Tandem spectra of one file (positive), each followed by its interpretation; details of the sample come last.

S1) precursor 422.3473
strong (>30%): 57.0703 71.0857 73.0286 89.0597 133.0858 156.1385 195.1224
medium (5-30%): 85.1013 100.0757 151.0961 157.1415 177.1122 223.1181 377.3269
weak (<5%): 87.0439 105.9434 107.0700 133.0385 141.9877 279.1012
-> The ion is C22H48NO6+. (p = 0.96). It comes off at 2.8 min.
Annotated peaks: 57.0703: C4H9+; 71.0857: C5H11+; 73.0286: C3H5O2+; 85.1013: C6H13+; 87.0439: C4H7O2+; 107.0700: C4H11O3+; 151.0961: C6H15O4+; 156.1385: C9H18NO+; 195.1224: C8H19O5+; 223.1181: C9H19O6+; 377.3269: C21H45O5+ (CH3NO lost)

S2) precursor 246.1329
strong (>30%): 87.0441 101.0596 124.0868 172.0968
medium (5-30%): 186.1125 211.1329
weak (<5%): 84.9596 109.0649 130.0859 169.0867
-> Ion C11H20NO5+, likely [M+H]+ of C11H19NO5; structure open. (p = 0.92). It comes off at 2.1 min.
Annotated peaks: 87.0441: C4H7O2+; 101.0596: C5H9O2+; 109.0649: C7H9O+; 130.0859: C6H12NO2+; 172.0968: C8H14NO3+ (C3H6O2 lost); 186.1125: C9H16NO3+ (C2H4O2 lost)
Chance of each structure for C11H19NO5 [M+H]+: 14% CCC(=O)OCCN(CCOC(C)=O)C(C)=O (in silico); 5% CCC(=O)N(CCOC(C)=O)CCOC(C)=O (in silico); 81% other

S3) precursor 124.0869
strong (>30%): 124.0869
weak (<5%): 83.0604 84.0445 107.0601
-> The ion is C6H10N3+. Likely class: Diazines. (p = 1.00). It comes off at 2.7 min.
Annotated peaks: 83.0604: C4H7N2+ (C2H3N lost); 107.0601: C6H7N2+ (NH3 lost); 124.0869: C6H10N3+ precursor

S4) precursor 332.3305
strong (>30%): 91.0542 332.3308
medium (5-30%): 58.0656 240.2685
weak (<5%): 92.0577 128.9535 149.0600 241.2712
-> The ion is C23H42N+. Likely class: Benzene and substituted derivatives. (p = 1.00). It comes off at 2.5 min.
Annotated peaks: 58.0656: C3H8N+; 91.0542: C7H7+; 240.2685: C16H34N+ (C7H8 lost); 332.3308: C23H42N+ precursor

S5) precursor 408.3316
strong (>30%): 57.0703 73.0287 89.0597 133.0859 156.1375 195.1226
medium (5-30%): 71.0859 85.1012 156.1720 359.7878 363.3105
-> The ion is C21H46NO6+. (p = 0.99). It comes off at 2.7 min.
Annotated peaks: 57.0703: C4H9+; 71.0859: C5H11+; 73.0287: C3H5O2+; 85.1012: C6H13+; 156.1375: C9H18NO+; 195.1226: C8H19O5+; 363.3105: C20H43O5+ (CH3NO lost)

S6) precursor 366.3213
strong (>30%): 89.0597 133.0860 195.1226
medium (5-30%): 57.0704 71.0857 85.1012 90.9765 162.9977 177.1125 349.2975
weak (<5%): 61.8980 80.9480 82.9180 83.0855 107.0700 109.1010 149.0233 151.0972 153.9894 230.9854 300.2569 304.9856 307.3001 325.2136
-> Ion C19H44NO5+, likely [M+NH4]+ of C19H40O5; structure open. (p = 0.96). It comes off at 2.6 min.
Annotated peaks: 57.0704: C4H9+; 71.0857: C5H11+; 85.1012: C6H13+; 107.0700: C4H11O3+; 195.1226: C8H19O5+
Chance of each structure for C19H40O5 [M+NH4]+: 49% 2-[2-[2-(2-undecoxyethoxy)ethoxy]ethoxy]ethanol, CCCCCCCCCCCOCCOCCOCCOCCO; 51% other

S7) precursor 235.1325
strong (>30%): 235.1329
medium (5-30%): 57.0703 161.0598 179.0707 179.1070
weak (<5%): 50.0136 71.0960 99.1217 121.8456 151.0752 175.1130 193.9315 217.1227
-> The ion is C14H19O3+. (p = 1.00). It comes off at 2.4 min.
Annotated peaks: 57.0703: C4H9+; 151.0752: C9H11O2+ (C5H8O lost); 161.0598: C10H9O2+ (C4H10O lost); 179.0707: C10H11O3+ (C4H8 lost); 179.1070: C11H15O2+ (C3H4O lost); 217.1227: C14H17O2+ (H2O lost); 235.1329: C14H19O3+ precursor

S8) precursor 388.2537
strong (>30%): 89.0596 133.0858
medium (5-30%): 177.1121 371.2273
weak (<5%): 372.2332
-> Octaethylene glycol, OCCOCCOCCOCCOCCOCCOCCOCCO or a close isomer (C16H34O9, [M+NH4]+). (p = 0.92). It comes off at 1.9 min.
Annotated peaks: 89.0596: C4H9O2+; 133.0858: C6H13O3+; 177.1121: C8H17O4+; 371.2273: C16H35O9+ (NH3 lost)
Chance of each structure for C16H34O9 [M+NH4]+: 45% Octaethylene glycol, OCCOCCOCCOCCOCCOCCOCCOCCO; 55% other

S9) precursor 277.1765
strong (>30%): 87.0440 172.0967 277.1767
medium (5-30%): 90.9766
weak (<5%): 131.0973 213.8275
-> Not annotated. It comes off at 2.4 min.

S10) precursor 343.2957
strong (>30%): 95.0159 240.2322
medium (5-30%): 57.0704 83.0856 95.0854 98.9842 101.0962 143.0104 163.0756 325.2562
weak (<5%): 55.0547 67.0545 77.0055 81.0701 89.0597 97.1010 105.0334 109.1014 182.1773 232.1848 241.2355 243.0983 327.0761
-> The ion is C19H39N2O3+. (p = 1.00). It comes off at 2.3 min.
Annotated peaks: 57.0704: C4H9+; 67.0545: C5H7+; 81.0701: C6H9+; 83.0856: C6H11+; 95.0854: C7H11+; 101.0962: C6H13O+; 163.0756: C10H11O2+; 240.2322: C15H30NO+

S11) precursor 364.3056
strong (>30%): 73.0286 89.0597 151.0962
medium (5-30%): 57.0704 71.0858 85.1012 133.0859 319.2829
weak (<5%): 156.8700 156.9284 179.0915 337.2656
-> The ion is C19H42NO5+. (p = 0.99). It comes off at 2.7 min.
Annotated peaks: 57.0704: C4H9+; 71.0858: C5H11+; 73.0286: C3H5O2+; 85.1012: C6H13+; 151.0962: C6H15O4+; 319.2829: C18H39O4+ (CH3NO lost)

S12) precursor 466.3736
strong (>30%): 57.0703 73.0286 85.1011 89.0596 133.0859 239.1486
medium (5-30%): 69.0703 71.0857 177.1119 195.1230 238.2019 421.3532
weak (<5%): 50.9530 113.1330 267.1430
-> Ion C24H52NO7+, likely [M+NH4]+ of C24H48O7; structure open. (p = 0.90). It comes off at 2.8 min.
Annotated peaks: 57.0703: C4H9+; 69.0703: C5H9+; 71.0857: C5H11+; 73.0286: C3H5O2+; 85.1011: C6H13+; 113.1330: C8H17+; 195.1230: C8H19O5+; 239.1486: C10H23O6+; 267.1430: C11H23O7+; 421.3532: C23H49O6+ (CH3NO lost)
Chance of each structure for C24H48O7 [M+NH4]+: 7% CCCCCCCCCCCCCC(=O)OCCOCCOCCOCCOCCO; 7% CCCCCCCCCCCCCOCCOCCOCCOCCOCCOC=O (in silico); 4% CCCCCCCCCCCCOCCOCCOCCOCCOCCOC(C)=O; 82% other

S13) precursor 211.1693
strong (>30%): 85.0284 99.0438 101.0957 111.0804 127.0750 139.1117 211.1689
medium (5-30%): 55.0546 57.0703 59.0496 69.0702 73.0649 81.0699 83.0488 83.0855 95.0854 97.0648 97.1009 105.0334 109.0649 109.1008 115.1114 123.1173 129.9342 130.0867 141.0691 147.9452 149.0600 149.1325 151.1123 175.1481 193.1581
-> The ion is C13H23O2+. (p = 1.00). It comes off at 2.5 min.
Annotated peaks: 55.0546: C4H7+; 57.0703: C4H9+; 59.0496: C3H7O+; 69.0702: C5H9+; 73.0649: C4H9O+; 81.0699: C6H9+; 83.0488: C5H7O+; 83.0855: C6H11+; 85.0284: C4H5O2+; 95.0854: C7H11+; 97.0648: C6H9O+; 97.1009: C7H13+; 99.0438: C5H7O2+; 101.0957: C6H13O+; 109.0649: C7H9O+; 109.1008: C8H13+; 111.0804: C7H11O+; 115.1114: C7H15O+ (C6H8O lost); 123.1173: C9H15+ (C4H8O2 lost); 127.0750: C7H11O2+ (C6H12 lost); 139.1117: C9H15O+ (C4H8O lost); 149.1325: C11H17+ (C2H6O2 lost); 151.1123: C10H15O+ (C3H8O lost); 175.1481: C13H19+ (2 H2O lost); 193.1581: C13H21O+ (H2O lost); 211.1689: C13H23O2+ precursor

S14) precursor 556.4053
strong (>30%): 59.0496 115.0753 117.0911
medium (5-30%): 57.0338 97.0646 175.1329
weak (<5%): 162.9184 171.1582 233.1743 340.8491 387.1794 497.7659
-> Ion C27H58NO10+, likely [M+NH4]+ of C27H54O10; structure open. (p = 0.95). It comes off at 2.4 min.
Annotated peaks: 57.0338: C3H5O+; 59.0496: C3H7O+; 97.0646: C6H9O+; 115.0753: C6H11O2+; 117.0911: C6H13O2+; 175.1329: C9H19O3+
Chance of each structure for C27H54O10 [M+NH4]+: 11% CC(O)COC(C)COC(C)COC(C)COC(C)COC(C)COC(C)COC(C)COCC1CO1 (in silico); 3% CC(CO)OCC(C)OCC(C)OCC(C)OCC(C)OCC(C)OCC(C)OCC(C)OCC1CO1 (in silico); 86% other

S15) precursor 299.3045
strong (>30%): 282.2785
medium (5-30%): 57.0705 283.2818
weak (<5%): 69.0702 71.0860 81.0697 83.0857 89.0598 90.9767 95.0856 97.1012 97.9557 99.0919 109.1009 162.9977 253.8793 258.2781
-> Ion C18H39N2O+, likely [M+H]+ of C18H38N2O; structure open. (p = 0.96). It comes off at 2.5 min.
Annotated peaks: 57.0705: C4H9+; 282.2785: C18H36NO+ (NH3 lost)
Chance of each structure for C18H38N2O [M+H]+: 30% N-(2-aminoethyl)hexadecanamide, CCCCCCCCCCCCCCCC(=O)NCCN; 70% other

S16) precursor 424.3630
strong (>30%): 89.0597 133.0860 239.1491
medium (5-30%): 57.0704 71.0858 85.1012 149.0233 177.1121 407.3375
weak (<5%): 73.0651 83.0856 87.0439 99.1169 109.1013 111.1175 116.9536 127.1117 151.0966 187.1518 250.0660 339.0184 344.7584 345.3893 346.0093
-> Laureth-5, CCCCCCCCCCCCOCCOCCOCCOCCOCCO or a close isomer (C22H46O6, [M+NH4]+). Likely class: Organooxygen compounds. (p = 0.92). It comes off at 2.7 min.
Annotated peaks: 57.0704: C4H9+; 71.0858: C5H11+; 83.0856: C6H11+; 85.1012: C6H13+; 239.1491: C10H23O6+; 407.3375: C22H47O6+ (NH3 lost)
Chance of each structure for C22H46O6 [M+NH4]+: 34% Laureth-5, CCCCCCCCCCCCOCCOCCOCCOCCOCCO; 7% CCCCCC(C)CCCCCOCCOCCOCCOCCOCCO; 6% CCCCCCCCC(C)CCOCCOCCOCCOCCOCCO; 3% CCCCCCC(C)CCCCOCCOCCOCCOCCOCCO; 50% other

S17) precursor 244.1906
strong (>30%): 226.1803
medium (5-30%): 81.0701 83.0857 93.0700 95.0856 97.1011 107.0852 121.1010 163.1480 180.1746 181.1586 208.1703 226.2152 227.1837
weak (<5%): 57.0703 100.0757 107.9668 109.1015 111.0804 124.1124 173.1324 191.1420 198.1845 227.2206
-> Ion C13H26NO3+, likely [M+H]+ of C13H25NO3; structure open. (p = 0.97). It comes off at 2.2 min.
Annotated peaks: 81.0701: C6H9+; 83.0857: C6H11+; 93.0700: C7H9+; 95.0856: C7H11+; 97.1011: C7H13+; 100.0757: C5H10NO+; 107.0852: C8H11+; 121.1010: C9H13+; 163.1480: C12H19+ (CH7NO3 lost); 180.1746: C12H22N+ (CH2O2 + H2O lost); 181.1586: C12H21O+ (CH5NO2 lost); 198.1845: C12H24NO+ (CH2O2 lost); 208.1703: C13H22NO+ (2 H2O lost); 226.1803: C13H24NO2+ (H2O lost)
Chance of each structure for C13H25NO3 [M+H]+: 21% 13-amino-13-oxotridecanoic acid, NC(=O)CCCCCCCCCCCC(=O)O (in silico); 79% other

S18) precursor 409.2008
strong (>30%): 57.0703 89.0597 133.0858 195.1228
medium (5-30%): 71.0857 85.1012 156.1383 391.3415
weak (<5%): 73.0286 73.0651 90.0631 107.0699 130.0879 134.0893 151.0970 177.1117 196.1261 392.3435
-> Formula only (level 4): C25H28O5, [M+H]+. It comes off at 2.8 min.
Annotated peaks: 57.0703: C4H9+; 71.0857: C5H11+; 85.1012: C6H13+; 107.0699: C4H11O3+; 151.0970: C6H15O4+; 195.1228: C8H19O5+

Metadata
Mass spectrometer: Q Exactive
Run type: blank
Dataset: SEED - Fpr1
MassIVE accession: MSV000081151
